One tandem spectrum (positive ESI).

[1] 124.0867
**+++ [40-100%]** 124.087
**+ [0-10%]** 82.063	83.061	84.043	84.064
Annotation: Composition C6H10N3+; not identified further. Confidence 1.00. Eluted at 13.4 min.
Peak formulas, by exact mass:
- m/z 83.061 C4H7N2+ loss of C2H3N
- m/z 124.087 precursor

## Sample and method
Acquired on: maXis 4G
Run details: run type: blank
Dataset: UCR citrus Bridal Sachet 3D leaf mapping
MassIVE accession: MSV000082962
